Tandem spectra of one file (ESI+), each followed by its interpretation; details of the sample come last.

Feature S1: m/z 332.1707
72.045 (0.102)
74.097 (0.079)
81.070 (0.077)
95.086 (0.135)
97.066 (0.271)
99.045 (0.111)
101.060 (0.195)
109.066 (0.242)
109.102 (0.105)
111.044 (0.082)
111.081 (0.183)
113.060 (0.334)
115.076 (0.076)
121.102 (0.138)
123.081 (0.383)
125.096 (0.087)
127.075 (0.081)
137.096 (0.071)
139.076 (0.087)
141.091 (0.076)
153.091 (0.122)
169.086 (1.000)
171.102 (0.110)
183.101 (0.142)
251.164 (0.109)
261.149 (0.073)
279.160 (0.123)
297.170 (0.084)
Ion C15H26NO7+, likely [M+NH4]+ of C15H22O7; structure open. Estimated probability 0.90. Elutes at 619 s.
Peak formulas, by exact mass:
  81.070: C6H9+
  95.086: C7H11+
  97.066: C6H9O+
  99.045: C5H7O2+
  101.060: C5H9O2+
  109.066: C7H9O+
  109.102: C8H13+
  111.044: C6H7O2+
  111.081: C7H11O+
  113.060: C6H9O2+
  115.076: C6H11O2+
  121.102: C9H13+
  123.081: C8H11O+
  125.096: C8H13O+
  127.075: C7H11O2+
  137.096: C9H13O+
  139.076: C8H11O2+
  141.091: C8H13O2+
  153.091: C9H13O2+
  169.086: C9H13O3+

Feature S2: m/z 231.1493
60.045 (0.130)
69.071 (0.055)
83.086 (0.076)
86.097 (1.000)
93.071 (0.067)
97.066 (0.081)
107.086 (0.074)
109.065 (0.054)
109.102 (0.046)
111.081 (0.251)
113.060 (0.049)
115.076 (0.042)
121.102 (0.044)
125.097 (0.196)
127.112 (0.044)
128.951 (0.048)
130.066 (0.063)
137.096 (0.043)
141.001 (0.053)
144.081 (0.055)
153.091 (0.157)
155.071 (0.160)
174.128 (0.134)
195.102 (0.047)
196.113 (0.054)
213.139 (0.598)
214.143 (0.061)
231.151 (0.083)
Best ion formula, uncertain: C14H19N2O+. Estimated probability 0.80. Elutes at 620 s.
Peak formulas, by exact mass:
  60.045: C2H6NO+
  69.071: C5H9+
  83.086: C6H11+
  86.097: C5H12N+
  93.071: C7H9+
  97.066: C6H9O+
  107.086: C8H11+
  109.065: C7H9O+
  109.102: C8H13+
  111.081: C7H11O+
  121.102: C9H13+
  125.097: C8H13O+
  127.112: C8H15O+
  130.066: C9H8N+
  137.096: C9H13O+
  144.081: C10H10N+
  174.128: C12H16N+
  196.113: C14H14N+
  213.139: C14H17N2+
  231.151: C14H19N2O+ precursor

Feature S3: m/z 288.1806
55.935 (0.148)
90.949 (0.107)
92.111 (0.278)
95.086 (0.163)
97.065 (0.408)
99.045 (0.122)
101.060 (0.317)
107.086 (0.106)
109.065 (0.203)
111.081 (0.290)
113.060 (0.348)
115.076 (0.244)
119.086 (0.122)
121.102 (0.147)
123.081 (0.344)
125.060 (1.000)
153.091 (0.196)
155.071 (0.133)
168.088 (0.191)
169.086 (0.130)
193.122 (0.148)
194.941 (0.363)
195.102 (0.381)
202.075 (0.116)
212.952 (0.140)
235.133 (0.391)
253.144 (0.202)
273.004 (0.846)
Ion C14H26NO5+, likely [M+NH4]+ of C14H22O5; structure open. Estimated probability 0.92. Elutes at 626 s.
Peak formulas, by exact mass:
  95.086: C7H11+
  97.065: C6H9O+
  99.045: C5H7O2+
  101.060: C5H9O2+
  107.086: C8H11+
  109.065: C7H9O+
  111.081: C7H11O+
  113.060: C6H9O2+
  115.076: C6H11O2+
  119.086: C9H11+
  121.102: C9H13+
  123.081: C8H11O+
  125.060: C7H9O2+
  153.091: C9H13O2+
  155.071: C8H11O3+
  168.088: C5H14NO5+
  169.086: C9H13O3+
  193.122: C12H17O2+
  195.102: C11H15O3+
  235.133: C14H19O3+

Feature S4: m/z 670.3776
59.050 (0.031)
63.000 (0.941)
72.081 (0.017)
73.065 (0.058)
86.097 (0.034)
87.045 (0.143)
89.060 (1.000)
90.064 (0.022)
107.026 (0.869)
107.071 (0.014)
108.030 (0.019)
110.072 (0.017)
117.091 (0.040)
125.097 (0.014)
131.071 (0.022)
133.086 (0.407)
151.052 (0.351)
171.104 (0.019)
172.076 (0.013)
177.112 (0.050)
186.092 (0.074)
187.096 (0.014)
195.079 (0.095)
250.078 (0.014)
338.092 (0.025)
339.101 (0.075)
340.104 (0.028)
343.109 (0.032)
Ion C28H61ClNO14+, likely [M+NH4]+ of C28H57ClO14; structure open. Likely class: Organooxygen compounds. Estimated probability 0.93. Elutes at 627 s.
Candidates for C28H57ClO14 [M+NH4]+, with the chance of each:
  OCCOCCOCCOCCOCCOCCOCCOCCOCCOCCOCCOCCOCCOCCCl (0.47)
  none of these (0.53)
Peak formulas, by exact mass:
  63.000: C2H4Cl+
  73.065: C4H9O+
  87.045: C4H7O2+
  89.060: C4H9O2+
  107.026: C4H8ClO+
  133.086: C6H13O3+
  151.052: C6H12ClO2+
  177.112: C8H17O4+
  186.092: C12H12NO+
  195.079: C8H16ClO3+
  339.101: C17H20ClO5+

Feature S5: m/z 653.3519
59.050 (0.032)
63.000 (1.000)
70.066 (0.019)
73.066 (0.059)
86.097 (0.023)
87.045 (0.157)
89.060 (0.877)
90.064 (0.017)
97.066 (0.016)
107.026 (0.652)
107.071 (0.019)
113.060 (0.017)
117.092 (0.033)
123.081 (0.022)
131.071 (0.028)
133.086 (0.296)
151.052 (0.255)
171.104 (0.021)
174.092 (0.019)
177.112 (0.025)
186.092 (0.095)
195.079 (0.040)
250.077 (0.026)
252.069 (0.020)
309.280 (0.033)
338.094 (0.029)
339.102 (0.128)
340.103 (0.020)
The ion is C28H58ClO14+. This ion alone may not settle the call. Estimated probability 0.91. Elutes at 629 s.
Peak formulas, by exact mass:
  63.000: C2H4Cl+
  73.066: C4H9O+
  87.045: C4H7O2+
  89.060: C4H9O2+
  107.026: C4H8ClO+
  133.086: C6H13O3+
  151.052: C6H12ClO2+
  339.102: C17H20ClO5+

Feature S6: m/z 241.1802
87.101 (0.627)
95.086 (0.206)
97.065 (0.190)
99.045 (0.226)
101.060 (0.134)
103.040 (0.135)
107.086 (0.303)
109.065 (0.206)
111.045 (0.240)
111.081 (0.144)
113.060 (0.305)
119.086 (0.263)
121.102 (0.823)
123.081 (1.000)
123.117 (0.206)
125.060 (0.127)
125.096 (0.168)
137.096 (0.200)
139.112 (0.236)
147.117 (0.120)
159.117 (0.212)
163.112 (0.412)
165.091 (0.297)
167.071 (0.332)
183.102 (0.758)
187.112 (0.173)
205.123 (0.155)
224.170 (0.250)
Ion C14H25O3+, likely [M+H]+ of C14H24O3; structure open. Estimated probability 0.97. Elutes at 632 s.
Candidates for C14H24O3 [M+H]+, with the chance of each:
  CCC(O)C=C=C1C(C)(C)CC(O)CC1(C)O (0.08)
  CCC1(CC)OC(=O)C2CCC1(C)OC2(C)C (0.05)
  none of these (0.87)
Peak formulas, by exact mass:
  95.086: C7H11+
  97.065: C6H9O+
  99.045: C5H7O2+
  101.060: C5H9O2+
  103.040: C4H7O3+
  107.086: C8H11+
  109.065: C7H9O+
  111.045: C6H7O2+
  111.081: C7H11O+
  113.060: C6H9O2+
  119.086: C9H11+
  121.102: C9H13+
  123.081: C8H11O+
  123.117: C9H15+
  125.060: C7H9O2+
  125.096: C8H13O+
  137.096: C9H13O+
  139.112: C9H15O+
  147.117: C11H15+
  159.117: C12H15+
  163.112: C11H15O+
  183.102: C10H15O3+

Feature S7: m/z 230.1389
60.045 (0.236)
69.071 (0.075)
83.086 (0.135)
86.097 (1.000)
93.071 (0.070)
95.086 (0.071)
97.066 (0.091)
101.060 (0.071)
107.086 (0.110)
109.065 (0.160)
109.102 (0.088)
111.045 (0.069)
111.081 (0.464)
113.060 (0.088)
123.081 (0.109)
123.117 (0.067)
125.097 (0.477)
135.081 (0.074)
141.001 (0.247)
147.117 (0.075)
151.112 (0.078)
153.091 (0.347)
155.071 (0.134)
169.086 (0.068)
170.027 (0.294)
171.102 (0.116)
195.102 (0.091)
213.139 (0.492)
The ion is C11H20NO4+. Estimated probability 0.99. Elutes at 633 s.
Peak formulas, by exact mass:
  69.071: C5H9+
  83.086: C6H11+
  93.071: C7H9+
  95.086: C7H11+
  97.066: C6H9O+
  101.060: C5H9O2+
  107.086: C8H11+
  109.065: C7H9O+
  109.102: C8H13+
  111.045: C6H7O2+
  111.081: C7H11O+
  113.060: C6H9O2+
  123.081: C8H11O+
  123.117: C9H15+
  125.097: C8H13O+
  135.081: C9H11O+
  151.112: C10H15O+
  153.091: C9H13O2+
  155.071: C8H11O3+
  169.086: C9H13O3+
  195.102: C11H15O3+

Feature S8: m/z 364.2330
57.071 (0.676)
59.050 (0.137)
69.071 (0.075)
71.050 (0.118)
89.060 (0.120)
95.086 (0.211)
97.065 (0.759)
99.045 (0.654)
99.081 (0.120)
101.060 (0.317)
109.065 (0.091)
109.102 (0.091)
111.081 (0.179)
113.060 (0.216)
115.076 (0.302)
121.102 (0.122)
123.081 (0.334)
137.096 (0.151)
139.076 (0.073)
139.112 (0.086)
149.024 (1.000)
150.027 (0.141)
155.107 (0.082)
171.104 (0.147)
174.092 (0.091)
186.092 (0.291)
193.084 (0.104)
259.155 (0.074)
The ion is C17H34NO7+. Estimated probability 0.99. Elutes at 633 s.
Peak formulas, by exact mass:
  57.071: C4H9+
  59.050: C3H7O+
  69.071: C5H9+
  71.050: C4H7O+
  89.060: C4H9O2+
  95.086: C7H11+
  97.065: C6H9O+
  99.045: C5H7O2+
  99.081: C6H11O+
  101.060: C5H9O2+
  109.065: C7H9O+
  109.102: C8H13+
  111.081: C7H11O+
  113.060: C6H9O2+
  115.076: C6H11O2+
  121.102: C9H13+
  123.081: C8H11O+
  137.096: C9H13O+
  139.076: C8H11O2+
  139.112: C9H15O+
  149.024: C8H5O3+
  155.107: C9H15O2+
  186.092: C12H12NO+
  259.155: C13H23O5+

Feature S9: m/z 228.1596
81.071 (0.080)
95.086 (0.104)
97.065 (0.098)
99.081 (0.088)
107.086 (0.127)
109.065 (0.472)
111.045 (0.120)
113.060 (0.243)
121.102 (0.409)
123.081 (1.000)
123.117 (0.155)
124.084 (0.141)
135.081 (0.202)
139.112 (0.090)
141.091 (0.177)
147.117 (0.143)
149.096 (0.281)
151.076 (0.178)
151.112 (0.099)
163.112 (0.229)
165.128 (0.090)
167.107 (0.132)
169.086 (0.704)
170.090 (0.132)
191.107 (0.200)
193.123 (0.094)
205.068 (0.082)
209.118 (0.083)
Ion C12H22NO3+, likely [M+NH4]+ of C12H18O3; structure open. Estimated probability 0.98. Elutes at 634 s.
Peak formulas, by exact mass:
  81.071: C6H9+
  95.086: C7H11+
  97.065: C6H9O+
  99.081: C6H11O+
  107.086: C8H11+
  109.065: C7H9O+
  111.045: C6H7O2+
  113.060: C6H9O2+
  121.102: C9H13+
  123.081: C8H11O+
  123.117: C9H15+
  135.081: C9H11O+
  139.112: C9H15O+
  141.091: C8H13O2+
  147.117: C11H15+
  149.096: C10H13O+
  151.076: C9H11O2+
  151.112: C10H15O+
  163.112: C11H15O+
  165.128: C11H17O+
  167.107: C10H15O2+
  169.086: C9H13O3+
  193.123: C12H17O2+

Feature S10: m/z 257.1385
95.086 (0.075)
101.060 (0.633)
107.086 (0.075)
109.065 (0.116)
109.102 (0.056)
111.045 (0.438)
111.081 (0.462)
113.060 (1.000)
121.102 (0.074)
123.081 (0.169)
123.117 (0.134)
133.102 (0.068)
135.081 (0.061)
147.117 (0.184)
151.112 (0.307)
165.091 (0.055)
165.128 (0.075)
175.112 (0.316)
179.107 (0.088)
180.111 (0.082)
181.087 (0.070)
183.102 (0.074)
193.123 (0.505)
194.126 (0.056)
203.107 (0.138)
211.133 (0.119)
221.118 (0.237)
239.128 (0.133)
Ion C13H21O5+, likely [M+H]+ of C13H20O5; structure open. Estimated probability 0.85. Elutes at 635 s.
Candidates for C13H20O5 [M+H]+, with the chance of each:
  CC1CC(C)(C2OC(=O)C(C)C(O)C2C)OC1=O (0.10)
  none of these (0.90)
Peak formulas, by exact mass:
  95.086: C7H11+
  101.060: C5H9O2+
  107.086: C8H11+
  109.065: C7H9O+
  109.102: C8H13+
  111.045: C6H7O2+
  111.081: C7H11O+
  113.060: C6H9O2+
  121.102: C9H13+
  123.081: C8H11O+
  123.117: C9H15+
  133.102: C10H13+
  135.081: C9H11O+
  147.117: C11H15+
  151.112: C10H15O+
  165.091: C10H13O2+
  165.128: C11H17O+
  175.112: C12H15O+
  179.107: C11H15O2+
  181.087: C10H13O3+
  183.102: C10H15O3+
  193.123: C12H17O2+
  203.107: C13H15O2+
  211.133: C12H19O3+
  221.118: C13H17O3+
  239.128: C13H19O4+

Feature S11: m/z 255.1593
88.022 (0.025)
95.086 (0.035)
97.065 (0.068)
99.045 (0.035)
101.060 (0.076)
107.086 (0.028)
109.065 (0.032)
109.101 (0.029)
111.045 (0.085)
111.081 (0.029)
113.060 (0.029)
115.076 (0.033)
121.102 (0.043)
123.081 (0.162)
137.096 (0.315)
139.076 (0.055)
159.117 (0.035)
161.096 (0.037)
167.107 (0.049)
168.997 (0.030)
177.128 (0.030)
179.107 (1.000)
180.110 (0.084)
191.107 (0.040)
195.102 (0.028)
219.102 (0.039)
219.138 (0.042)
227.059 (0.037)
The ion is C14H23O4+. Estimated probability 1.00. Elutes at 635 s.
Peak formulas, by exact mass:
  97.065: C6H9O+
  101.060: C5H9O2+
  111.045: C6H7O2+
  121.102: C9H13+
  123.081: C8H11O+
  137.096: C9H13O+
  139.076: C8H11O2+
  167.107: C10H15O2+
  179.107: C11H15O2+
  191.107: C12H15O2+
  219.138: C14H19O2+

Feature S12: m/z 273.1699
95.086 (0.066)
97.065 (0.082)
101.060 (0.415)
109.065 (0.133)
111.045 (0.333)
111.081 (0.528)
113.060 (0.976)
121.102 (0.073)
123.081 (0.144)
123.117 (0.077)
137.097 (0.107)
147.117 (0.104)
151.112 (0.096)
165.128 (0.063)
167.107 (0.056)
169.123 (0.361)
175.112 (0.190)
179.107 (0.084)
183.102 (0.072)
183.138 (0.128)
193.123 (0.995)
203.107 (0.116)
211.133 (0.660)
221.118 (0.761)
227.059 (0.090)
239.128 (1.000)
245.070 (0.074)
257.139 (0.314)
The ion is C14H25O5+. This ion alone may not settle the call. Estimated probability 0.94. Elutes at 640 s.
Peak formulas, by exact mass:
  95.086: C7H11+
  97.065: C6H9O+
  101.060: C5H9O2+
  109.065: C7H9O+
  111.045: C6H7O2+
  111.081: C7H11O+
  113.060: C6H9O2+
  121.102: C9H13+
  123.081: C8H11O+
  123.117: C9H15+
  137.097: C9H13O+
  147.117: C11H15+
  151.112: C10H15O+
  165.128: C11H17O+
  167.107: C10H15O2+
  169.123: C10H17O2+
  175.112: C12H15O+
  179.107: C11H15O2+
  183.102: C10H15O3+
  193.123: C12H17O2+
  203.107: C13H15O2+
  211.133: C12H19O3+
  221.118: C13H17O3+
  239.128: C13H19O4+
  257.139: C13H21O5+

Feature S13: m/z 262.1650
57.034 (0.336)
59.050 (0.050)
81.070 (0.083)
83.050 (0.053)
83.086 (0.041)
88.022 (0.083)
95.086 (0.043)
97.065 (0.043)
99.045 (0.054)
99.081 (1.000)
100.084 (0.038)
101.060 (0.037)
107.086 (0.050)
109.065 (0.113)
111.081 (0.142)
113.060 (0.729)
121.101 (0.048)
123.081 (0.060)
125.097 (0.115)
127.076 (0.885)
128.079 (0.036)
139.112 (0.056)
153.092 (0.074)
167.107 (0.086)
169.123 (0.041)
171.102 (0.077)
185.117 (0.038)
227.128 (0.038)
Ion C12H24NO5+, likely [M+NH4]+ of C12H20O5; structure open. Estimated probability 0.96. Elutes at 646 s.
Peak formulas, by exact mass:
  57.034: C3H5O+
  59.050: C3H7O+
  81.070: C6H9+
  83.050: C5H7O+
  83.086: C6H11+
  95.086: C7H11+
  97.065: C6H9O+
  99.045: C5H7O2+
  99.081: C6H11O+
  107.086: C8H11+
  109.065: C7H9O+
  111.081: C7H11O+
  113.060: C6H9O2+
  121.101: C9H13+
  123.081: C8H11O+
  125.097: C8H13O+
  127.076: C7H11O2+
  139.112: C9H15O+
  153.092: C9H13O2+
  167.107: C10H15O2+
  169.123: C10H17O2+

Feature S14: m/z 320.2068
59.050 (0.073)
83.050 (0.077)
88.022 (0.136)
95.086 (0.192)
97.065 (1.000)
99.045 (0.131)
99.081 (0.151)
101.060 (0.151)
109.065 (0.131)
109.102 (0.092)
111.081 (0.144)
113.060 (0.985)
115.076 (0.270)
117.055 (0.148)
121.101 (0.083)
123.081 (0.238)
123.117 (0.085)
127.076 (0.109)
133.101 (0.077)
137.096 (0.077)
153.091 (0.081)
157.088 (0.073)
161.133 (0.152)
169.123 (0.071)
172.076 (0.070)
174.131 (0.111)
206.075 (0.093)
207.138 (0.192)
Ion C15H30NO6+, likely [M+NH4]+ of C15H26O6; structure open. Estimated probability 0.93. Elutes at 646 s.
Peak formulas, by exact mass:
  59.050: C3H7O+
  83.050: C5H7O+
  95.086: C7H11+
  97.065: C6H9O+
  99.045: C5H7O2+
  99.081: C6H11O+
  101.060: C5H9O2+
  109.065: C7H9O+
  109.102: C8H13+
  111.081: C7H11O+
  113.060: C6H9O2+
  115.076: C6H11O2+
  117.055: C5H9O3+
  121.101: C9H13+
  123.081: C8H11O+
  123.117: C9H15+
  127.076: C7H11O2+
  133.101: C10H13+
  137.096: C9H13O+
  153.091: C9H13O2+
  161.133: C12H17+
  169.123: C10H17O2+
  172.076: C11H10NO+
  207.138: C13H19O2+

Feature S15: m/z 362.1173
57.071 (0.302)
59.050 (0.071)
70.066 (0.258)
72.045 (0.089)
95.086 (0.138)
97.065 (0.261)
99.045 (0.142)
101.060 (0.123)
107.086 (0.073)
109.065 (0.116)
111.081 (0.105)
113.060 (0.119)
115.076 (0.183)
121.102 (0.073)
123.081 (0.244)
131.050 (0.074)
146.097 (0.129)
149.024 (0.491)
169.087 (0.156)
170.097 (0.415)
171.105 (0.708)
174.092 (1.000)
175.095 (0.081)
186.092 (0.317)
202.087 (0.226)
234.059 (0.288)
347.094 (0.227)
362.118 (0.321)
Ion C17H20N3O4S+, likely [M+H]+ of C17H19N3O4S; structure open. Estimated probability 0.84. Elutes at 648 s.
Candidates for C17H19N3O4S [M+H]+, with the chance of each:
  Cc1c(CO)noc1NS(=O)(=O)c1cccc2c(N(C)C)cccc12 (in silico) (0.11)
  Cc1noc(NS(=O)(=O)c2cccc3c(N(C)C)cccc23)c1CO (in silico) (0.08)
  none of these (0.81)
Peak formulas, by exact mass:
  57.071: C4H9+
  59.050: C3H7O+
  70.066: C4H8N+
  72.045: C3H6NO+
  95.086: C7H11+
  97.065: C6H9O+
  99.045: C5H7O2+
  101.060: C5H9O2+
  107.086: C8H11+
  109.065: C7H9O+
  111.081: C7H11O+
  113.060: C6H9O2+
  115.076: C6H11O2+
  121.102: C9H13+
  123.081: C8H11O+
  131.050: C9H7O+
  146.097: C10H12N+
  149.024: C8H5O3+
  169.087: C9H13O3+
  186.092: C12H12NO+
  202.087: C12H12NO2+
  234.059: C12H12NO2S+
  347.094: C16H17N3O4S+•
  362.118: C17H20N3O4S+ precursor

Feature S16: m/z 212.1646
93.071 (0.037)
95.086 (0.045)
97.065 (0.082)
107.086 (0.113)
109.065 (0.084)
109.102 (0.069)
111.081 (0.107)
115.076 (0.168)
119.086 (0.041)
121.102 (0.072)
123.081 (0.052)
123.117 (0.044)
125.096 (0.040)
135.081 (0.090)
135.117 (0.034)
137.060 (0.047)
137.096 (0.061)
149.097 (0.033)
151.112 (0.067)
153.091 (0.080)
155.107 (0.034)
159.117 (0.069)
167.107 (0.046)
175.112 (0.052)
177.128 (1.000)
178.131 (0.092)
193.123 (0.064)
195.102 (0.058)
Ion C12H22NO2+, likely [M+NH4]+ of C12H18O2; structure open. Estimated probability 0.99. Elutes at 652 s.
Peak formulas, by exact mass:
  95.086: C7H11+
  97.065: C6H9O+
  107.086: C8H11+
  109.065: C7H9O+
  109.102: C8H13+
  111.081: C7H11O+
  115.076: C6H11O2+
  119.086: C9H11+
  121.102: C9H13+
  123.081: C8H11O+
  123.117: C9H15+
  125.096: C8H13O+
  135.081: C9H11O+
  137.096: C9H13O+
  151.112: C10H15O+
  153.091: C9H13O2+
  159.117: C12H15+
  167.107: C10H15O2+
  177.128: C12H17O+

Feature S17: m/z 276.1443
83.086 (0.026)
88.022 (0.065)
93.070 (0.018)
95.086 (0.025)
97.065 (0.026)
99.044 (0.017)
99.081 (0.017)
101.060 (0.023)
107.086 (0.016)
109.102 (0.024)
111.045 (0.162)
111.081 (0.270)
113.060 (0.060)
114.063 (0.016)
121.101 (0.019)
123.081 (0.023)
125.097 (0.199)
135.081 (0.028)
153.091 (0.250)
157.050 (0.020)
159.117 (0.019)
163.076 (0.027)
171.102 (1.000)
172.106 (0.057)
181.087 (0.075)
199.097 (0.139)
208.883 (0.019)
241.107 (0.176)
Ion C12H22NO6+, likely [M+NH4]+ of C12H18O6; structure open. Estimated probability 0.98. Elutes at 654 s.
Peak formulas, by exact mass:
  111.045: C6H7O2+
  111.081: C7H11O+
  113.060: C6H9O2+
  125.097: C8H13O+
  153.091: C9H13O2+
  181.087: C10H13O3+
  199.097: C10H15O4+
  241.107: C12H17O5+

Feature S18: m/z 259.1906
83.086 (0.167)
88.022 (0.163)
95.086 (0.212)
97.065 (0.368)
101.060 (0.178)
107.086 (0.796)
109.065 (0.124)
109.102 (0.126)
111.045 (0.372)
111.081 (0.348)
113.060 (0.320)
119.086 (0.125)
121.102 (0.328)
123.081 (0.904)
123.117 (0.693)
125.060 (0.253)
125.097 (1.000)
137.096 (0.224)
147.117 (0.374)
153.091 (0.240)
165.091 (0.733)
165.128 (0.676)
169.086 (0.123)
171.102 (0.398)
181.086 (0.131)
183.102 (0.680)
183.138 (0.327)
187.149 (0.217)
Ion C14H27O4+, likely [M+H]+ of C14H26O4; structure open. Estimated probability 1.00. Elutes at 658 s.
Candidates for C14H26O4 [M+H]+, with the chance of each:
  Tetradecanedioic acid, O=C(O)CCCCCCCCCCCCC(=O)O (0.12)
  O=C(CCCCCCCCCO)OCC=CCO (0.03)
  none of these (0.85)
Peak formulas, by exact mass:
  83.086: C6H11+
  95.086: C7H11+
  97.065: C6H9O+
  101.060: C5H9O2+
  107.086: C8H11+
  109.065: C7H9O+
  109.102: C8H13+
  111.045: C6H7O2+
  111.081: C7H11O+
  113.060: C6H9O2+
  119.086: C9H11+
  121.102: C9H13+
  123.081: C8H11O+
  123.117: C9H15+
  125.060: C7H9O2+
  125.097: C8H13O+
  137.096: C9H13O+
  147.117: C11H15+
  165.128: C11H17O+
  183.138: C11H19O2+
  187.149: C14H19+

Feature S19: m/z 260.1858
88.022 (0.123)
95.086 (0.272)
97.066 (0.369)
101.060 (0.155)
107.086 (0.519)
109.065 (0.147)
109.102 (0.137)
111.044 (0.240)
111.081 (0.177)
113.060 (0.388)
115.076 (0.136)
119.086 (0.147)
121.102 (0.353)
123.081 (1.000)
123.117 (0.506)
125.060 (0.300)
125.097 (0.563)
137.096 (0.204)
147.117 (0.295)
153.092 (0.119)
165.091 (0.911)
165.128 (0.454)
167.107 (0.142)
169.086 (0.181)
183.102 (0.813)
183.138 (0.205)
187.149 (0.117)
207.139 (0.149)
Ion C13H26NO4+, likely [M+NH4]+ of C13H22O4; structure open. Estimated probability 0.94. Elutes at 659 s.
Peak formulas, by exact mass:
  95.086: C7H11+
  97.066: C6H9O+
  101.060: C5H9O2+
  107.086: C8H11+
  109.065: C7H9O+
  109.102: C8H13+
  111.044: C6H7O2+
  111.081: C7H11O+
  113.060: C6H9O2+
  115.076: C6H11O2+
  119.086: C9H11+
  121.102: C9H13+
  123.081: C8H11O+
  123.117: C9H15+
  125.060: C7H9O2+
  125.097: C8H13O+
  137.096: C9H13O+
  147.117: C11H15+
  165.091: C10H13O2+
  165.128: C11H17O+
  167.107: C10H15O2+
  183.102: C10H15O3+
  207.139: C13H19O2+

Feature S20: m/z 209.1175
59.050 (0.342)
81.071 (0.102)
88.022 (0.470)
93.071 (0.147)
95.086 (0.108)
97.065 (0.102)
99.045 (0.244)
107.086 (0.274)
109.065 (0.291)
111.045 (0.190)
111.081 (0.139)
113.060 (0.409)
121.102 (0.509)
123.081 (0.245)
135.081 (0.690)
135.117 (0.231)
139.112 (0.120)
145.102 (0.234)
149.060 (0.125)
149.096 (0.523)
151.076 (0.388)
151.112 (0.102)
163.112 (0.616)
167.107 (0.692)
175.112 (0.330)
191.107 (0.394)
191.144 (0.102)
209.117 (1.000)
The ion is C12H17O3+. Estimated probability 1.00. Elutes at 662 s.
Peak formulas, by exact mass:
  59.050: C3H7O+
  81.071: C6H9+
  93.071: C7H9+
  95.086: C7H11+
  97.065: C6H9O+
  99.045: C5H7O2+
  107.086: C8H11+
  109.065: C7H9O+
  111.045: C6H7O2+
  111.081: C7H11O+
  113.060: C6H9O2+
  121.102: C9H13+
  123.081: C8H11O+
  135.081: C9H11O+
  135.117: C10H15+
  139.112: C9H15O+
  145.102: C11H13+
  149.060: C9H9O2+
  149.096: C10H13O+
  151.076: C9H11O2+
  151.112: C10H15O+
  163.112: C11H15O+
  167.107: C10H15O2+
  191.107: C12H15O2+
  209.117: C12H17O3+ precursor

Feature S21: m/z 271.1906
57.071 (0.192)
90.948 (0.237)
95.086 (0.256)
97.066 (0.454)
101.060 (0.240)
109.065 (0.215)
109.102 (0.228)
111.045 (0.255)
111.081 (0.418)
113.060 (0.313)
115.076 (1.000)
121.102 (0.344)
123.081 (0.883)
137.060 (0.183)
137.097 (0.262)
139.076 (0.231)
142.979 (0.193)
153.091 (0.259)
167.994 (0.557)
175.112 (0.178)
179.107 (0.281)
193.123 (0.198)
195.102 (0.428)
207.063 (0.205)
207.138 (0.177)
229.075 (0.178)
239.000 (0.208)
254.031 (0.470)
Ion C15H27O4+, likely [M+H]+ of C15H26O4; structure open. Estimated probability 0.90. Elutes at 666 s.
Peak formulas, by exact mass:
  57.071: C4H9+
  95.086: C7H11+
  97.066: C6H9O+
  101.060: C5H9O2+
  109.065: C7H9O+
  109.102: C8H13+
  111.045: C6H7O2+
  111.081: C7H11O+
  113.060: C6H9O2+
  115.076: C6H11O2+
  121.102: C9H13+
  123.081: C8H11O+
  137.060: C8H9O2+
  137.097: C9H13O+
  139.076: C8H11O2+
  153.091: C9H13O2+
  175.112: C12H15O+
  193.123: C12H17O2+
  207.138: C13H19O2+

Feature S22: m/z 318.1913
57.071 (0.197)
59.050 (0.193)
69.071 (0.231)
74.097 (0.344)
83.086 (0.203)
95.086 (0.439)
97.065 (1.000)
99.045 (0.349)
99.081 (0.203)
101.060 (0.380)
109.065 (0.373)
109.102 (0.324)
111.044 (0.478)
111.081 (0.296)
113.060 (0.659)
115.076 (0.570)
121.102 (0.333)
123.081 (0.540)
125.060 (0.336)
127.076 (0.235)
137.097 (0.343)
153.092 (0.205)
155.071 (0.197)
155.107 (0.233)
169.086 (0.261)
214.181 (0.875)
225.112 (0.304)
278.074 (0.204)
The ion is C15H28NO6+. Estimated probability 0.97. Elutes at 667 s.
Peak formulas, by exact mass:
  57.071: C4H9+
  59.050: C3H7O+
  69.071: C5H9+
  83.086: C6H11+
  95.086: C7H11+
  97.065: C6H9O+
  99.045: C5H7O2+
  99.081: C6H11O+
  101.060: C5H9O2+
  109.065: C7H9O+
  109.102: C8H13+
  111.044: C6H7O2+
  111.081: C7H11O+
  113.060: C6H9O2+
  115.076: C6H11O2+
  121.102: C9H13+
  123.081: C8H11O+
  125.060: C7H9O2+
  127.076: C7H11O2+
  137.097: C9H13O+
  153.092: C9H13O2+
  155.071: C8H11O3+
  155.107: C9H15O2+
  169.086: C9H13O3+
  214.181: C12H24NO2+

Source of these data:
Source given for the study: environmental samples
Sample: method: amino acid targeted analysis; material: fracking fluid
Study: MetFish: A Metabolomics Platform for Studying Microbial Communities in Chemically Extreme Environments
